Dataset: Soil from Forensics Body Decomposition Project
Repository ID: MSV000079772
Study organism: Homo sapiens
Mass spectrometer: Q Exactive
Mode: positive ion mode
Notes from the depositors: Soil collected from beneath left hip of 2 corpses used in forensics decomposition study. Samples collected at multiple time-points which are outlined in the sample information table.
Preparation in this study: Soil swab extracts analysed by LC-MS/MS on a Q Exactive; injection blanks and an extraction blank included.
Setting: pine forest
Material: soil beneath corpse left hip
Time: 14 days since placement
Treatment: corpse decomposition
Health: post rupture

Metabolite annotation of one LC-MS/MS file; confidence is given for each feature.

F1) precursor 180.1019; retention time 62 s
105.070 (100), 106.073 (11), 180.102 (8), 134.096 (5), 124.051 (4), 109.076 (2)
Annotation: The ion is C10H14NO2+. Estimated probability 1.00.
Peak formulas, by exact mass: 105.070 C8H9+ loss of C2H5NO2; 134.096 C9H12N+ loss of CH2O2; 180.102 precursor

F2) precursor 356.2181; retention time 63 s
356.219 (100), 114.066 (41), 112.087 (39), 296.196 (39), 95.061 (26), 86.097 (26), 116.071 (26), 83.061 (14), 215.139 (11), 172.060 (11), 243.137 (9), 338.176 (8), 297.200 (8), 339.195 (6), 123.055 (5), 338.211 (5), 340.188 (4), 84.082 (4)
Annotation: Best ion formula, uncertain: C17H30N3O5+. Estimated probability 0.63.
Peak formulas, by exact mass: 83.061 C4H7N2+; 86.097 C5H12N+; 95.061 C5H7N2+; 112.087 C5H10N3+; 114.066 C4H8N3O+; 116.071 C5H10NO2+; 123.055 C6H7N2O+; 172.060 C7H10NO4+; 215.139 C10H19N2O3+; 296.196 C15H26N3O3+ loss of C2H4O2; 340.188 C16H26N3O5+ loss of CH4; 356.219 precursor

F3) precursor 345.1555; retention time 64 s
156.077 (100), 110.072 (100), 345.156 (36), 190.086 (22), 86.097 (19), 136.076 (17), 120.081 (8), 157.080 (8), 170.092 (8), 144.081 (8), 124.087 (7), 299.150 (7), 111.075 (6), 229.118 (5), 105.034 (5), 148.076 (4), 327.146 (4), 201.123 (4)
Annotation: C17H21N4O4+; most likely C17H20N4O4 as [M+H]+. No structure assigned. Estimated probability 1.00.
Peak formulas, by exact mass: 86.097 C5H12N+; 105.034 C7H5O+; 110.072 C5H8N3+; 120.081 C8H10N+; 124.087 C6H10N3+; 136.076 C8H10NO+; 144.081 C10H10N+; 148.076 C9H10NO+; 156.077 C6H10N3O2+; 170.092 C7H12N3O2+; 190.086 C11H12NO2+; 201.123 C9H17N2O3+; 229.118 C10H17N2O4+; 299.150 C16H19N4O2+ loss of CH2O2; 327.146 C17H19N4O3+ loss of H2O; 345.156 precursor

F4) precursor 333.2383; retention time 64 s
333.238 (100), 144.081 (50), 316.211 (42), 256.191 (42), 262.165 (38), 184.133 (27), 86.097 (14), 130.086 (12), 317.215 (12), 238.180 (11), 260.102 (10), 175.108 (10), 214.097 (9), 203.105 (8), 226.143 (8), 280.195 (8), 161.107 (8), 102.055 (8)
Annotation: Ion C16H33N2O5+; neutral C16H32N2O5, RDBE 2; structure open.
Peak formulas, by exact mass: 86.097 C5H12N+; 102.055 C4H8NO2+; 130.086 C6H12NO2+; 144.081 C10H10N+; 161.107 C10H13N2+; 175.108 C7H15N2O3+; 184.133 C10H18NO2+; 238.180 C14H24NO2+ loss of C2H9NO3; 256.191 C14H26NO3+ loss of C2H7NO2; 262.165 C12H24NO5+ loss of C4H9N; 316.211 C16H30NO5+ loss of NH3; 333.238 precursor

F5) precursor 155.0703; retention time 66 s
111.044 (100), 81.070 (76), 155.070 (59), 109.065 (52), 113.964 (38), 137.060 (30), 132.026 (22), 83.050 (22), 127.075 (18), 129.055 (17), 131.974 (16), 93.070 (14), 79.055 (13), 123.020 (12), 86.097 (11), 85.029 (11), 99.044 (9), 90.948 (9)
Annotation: The ion is best explained as C8H11O3+.
Peak formulas, by exact mass: 79.055 C6H7+ loss of C2H4O3; 81.070 C6H9+ loss of C2H2O3; 83.050 C5H7O+ loss of C3H4O2; 85.029 C4H5O2+ loss of C4H6O; 93.070 C7H9+ loss of CH2O3; 99.044 C5H7O2+ loss of C3H4O; 109.065 C7H9O+ loss of CH2O2; 111.044 C6H7O2+ loss of C2H4O; 127.075 C7H11O2+ loss of CO; 129.055 C6H9O3+ loss of C2H2; 137.060 C8H9O2+ loss of H2O; 155.070 precursor

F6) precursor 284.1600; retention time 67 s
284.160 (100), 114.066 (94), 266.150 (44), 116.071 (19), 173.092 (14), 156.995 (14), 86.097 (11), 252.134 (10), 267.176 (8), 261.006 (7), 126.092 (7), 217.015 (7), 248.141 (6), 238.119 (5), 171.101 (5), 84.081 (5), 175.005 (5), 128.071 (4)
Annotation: Level 4: C13H21N3O4 | [M+H]+.
Peak formulas, by exact mass: 84.081 C5H10N+; 86.097 C5H12N+; 114.066 C4H8N3O+; 126.092 C7H12NO+; 128.071 C6H10NO2+; 171.101 C9H15O3+; 173.092 C7H13N2O3+; 238.119 C11H16N3O3+ loss of C2H6O; 248.141 C13H18N3O2+ loss of 2 H2O; 252.134 C12H18N3O3+ loss of CH4O; 266.150 C13H20N3O3+ loss of H2O; 284.160 precursor

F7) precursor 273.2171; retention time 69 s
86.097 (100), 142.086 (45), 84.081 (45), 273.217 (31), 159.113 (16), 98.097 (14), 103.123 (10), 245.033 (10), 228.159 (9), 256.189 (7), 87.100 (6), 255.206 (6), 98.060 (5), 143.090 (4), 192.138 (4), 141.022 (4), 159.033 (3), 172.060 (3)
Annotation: Best ion formula, uncertain: C14H29N2O3+. Estimated probability 0.82.
Peak formulas, by exact mass: 84.081 C5H10N+; 86.097 C5H12N+; 98.060 C5H8NO+; 98.097 C6H12N+; 103.123 C5H15N2+; 142.086 C7H12NO2+; 159.113 C7H15N2O2+; 228.159 C12H22NO3+ loss of C2H7N; 255.206 C14H27N2O2+ loss of H2O; 273.217 precursor

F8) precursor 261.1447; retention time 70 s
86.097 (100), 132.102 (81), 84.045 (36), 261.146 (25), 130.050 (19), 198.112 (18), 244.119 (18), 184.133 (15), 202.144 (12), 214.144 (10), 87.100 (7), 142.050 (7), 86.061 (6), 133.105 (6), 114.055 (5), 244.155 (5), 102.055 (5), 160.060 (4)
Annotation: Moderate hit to gamma-Glutamylleucine, CC(C)CC(NC(=O)CCC(N)C(=O)O)C(=O)O; C11H20N2O5 as [M+H]+. The formula is firmer than the structure.
Peak formulas, by exact mass: 84.045 C4H6NO+; 86.061 C4H8NO+; 86.097 C5H12N+; 102.055 C4H8NO2+; 130.050 C5H8NO3+; 132.102 C6H14NO2+; 142.050 C6H8NO3+; 244.119 C11H18NO5+ loss of NH3; 261.146 precursor

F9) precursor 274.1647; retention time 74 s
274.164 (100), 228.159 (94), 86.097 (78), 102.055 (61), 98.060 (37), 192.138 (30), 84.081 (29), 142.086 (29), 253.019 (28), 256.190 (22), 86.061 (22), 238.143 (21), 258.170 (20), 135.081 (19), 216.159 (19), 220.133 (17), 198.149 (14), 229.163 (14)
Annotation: C13H24NO5+; most likely C13H23NO5 as [M+H]+. No structure assigned. Likely class: Carboxylic acids and derivatives. Estimated probability 0.94.
Ranked candidates for C13H23NO5 [M+H]+: Glu-C8:0, CCCCCCCC(=O)NC(CCC(=O)O)C(=O)O: 16%; other: 84%
Peak formulas, by exact mass: 84.081 C5H10N+; 86.061 C4H8NO+; 86.097 C5H12N+; 98.060 C5H8NO+; 102.055 C4H8NO2+; 135.081 C9H11O+; 142.086 C7H12NO2+; 192.138 C12H18NO+ loss of CH6O4; 198.149 C11H20NO2+ loss of C2H4O3; 216.159 C11H22NO3+ loss of C2H2O2; 220.133 C13H18NO2+ loss of 3 H2O; 228.159 C12H22NO3+ loss of CH2O2; 274.164 precursor

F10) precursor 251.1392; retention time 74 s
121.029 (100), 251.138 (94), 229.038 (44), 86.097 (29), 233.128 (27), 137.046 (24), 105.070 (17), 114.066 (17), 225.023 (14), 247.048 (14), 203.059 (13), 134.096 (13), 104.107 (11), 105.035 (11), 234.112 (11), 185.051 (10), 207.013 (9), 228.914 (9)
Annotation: The ion is C13H19N2O3+. Estimated probability 0.92.
Peak formulas, by exact mass: 86.097 C5H12N+; 104.107 C5H14NO+; 105.070 C8H9+; 121.029 C7H5O2+; 134.096 C9H12N+; 233.128 C13H17N2O2+ loss of H2O; 234.112 C13H16NO3+ loss of NH3; 251.138 precursor

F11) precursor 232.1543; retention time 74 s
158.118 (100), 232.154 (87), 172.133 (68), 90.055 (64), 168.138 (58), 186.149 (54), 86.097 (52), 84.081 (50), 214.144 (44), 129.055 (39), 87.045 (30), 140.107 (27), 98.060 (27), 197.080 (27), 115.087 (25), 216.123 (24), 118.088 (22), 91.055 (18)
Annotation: The ion is C11H22NO4+. Likely class: Carboxylic acids and derivatives. Estimated probability 0.99.
Peak formulas, by exact mass: 84.081 C5H10N+; 86.097 C5H12N+; 87.045 C4H7O2+; 90.055 C3H8NO2+; 91.055 C7H7+; 98.060 C5H8NO+; 129.055 C6H9O3+; 140.107 C8H14NO+ loss of C3H8O3; 158.118 C8H16NO2+ loss of C3H6O2; 168.138 C10H18NO+ loss of CH2O2 + H2O; 172.133 C9H18NO2+ loss of C2H4O2; 186.149 C10H20NO2+ loss of CH2O2; 214.144 C11H20NO3+ loss of H2O; 216.123 C10H18NO4+ loss of CH4; 232.154 precursor

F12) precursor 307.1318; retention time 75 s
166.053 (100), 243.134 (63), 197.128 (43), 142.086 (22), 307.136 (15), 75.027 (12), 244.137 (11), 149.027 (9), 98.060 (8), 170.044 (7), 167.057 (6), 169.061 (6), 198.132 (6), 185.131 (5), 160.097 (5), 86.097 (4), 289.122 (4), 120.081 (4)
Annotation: C12H23N2O5S+; most likely C12H22N2O5S as [M+H]+. No structure assigned. Likely class: Carboxylic acids and derivatives. Estimated probability 0.97.
Peak formulas, by exact mass: 75.027 C3H7S+; 86.097 C5H12N+; 98.060 C5H8NO+; 120.081 C8H10N+; 142.086 C7H12NO2+; 149.027 C5H9O3S+; 160.097 C7H14NO3+; 166.053 C5H12NO3S+; 169.061 C7H9N2O3+; 170.044 C7H8NO4+; 197.128 C10H17N2O2+; 243.134 C11H19N2O4+ loss of CH4OS; 289.122 C12H21N2O4S+ loss of H2O; 307.136 precursor
